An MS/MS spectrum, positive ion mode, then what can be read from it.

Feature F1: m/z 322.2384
109.1010:1% <C8H13+>
112.0760:1% <C6H10NO+>
195.1380:2% <C12H19O2+ (C7H13NO lost)>
220.1078:1%
220.1693:7% <C14H22NO+ (C5H10O2 lost)>
248.1645:4% <C15H22NO2+ (C4H10O lost)>
266.1749:1% <C15H24NO3+ (C4H8 lost)>
276.2321:5% <C18H30NO+ (CH2O2 lost)>
304.2272:16% <C19H30NO2+ (H2O lost)>
322.2380:100% <precursor>
Assignment: Likely formula C19H31NO3 ([M+H]+, ion C19H32NO3+). Retention 620 s.

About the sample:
Organism: Mus musculus; MERS coronavirus
Instrument: LTQ Orbitrap Velos
Study design: Lipidomics of lungs from hDPP4 transgenic mice infected with mouse-adapted icMERS-CoV at two doses, compared with mock-infected controls, sampled on days 2, 4 and 7. The study is part of a multi-omics compendium of host responses to viral infection.
Run details: strain: C57BL/6J-hDPP4; method: lipidomics LC-MS/MS positive mode, LTQ Orbitrap Velos, HSS T3; material: lung; treatment: icMERS-CoV MA1 infection, 5x10^4 pfu; dose: 5x10^4 pfu; time: day 2
Title: Mouse lung lipidome response to an icMERS coronavirus MM001
Keywords: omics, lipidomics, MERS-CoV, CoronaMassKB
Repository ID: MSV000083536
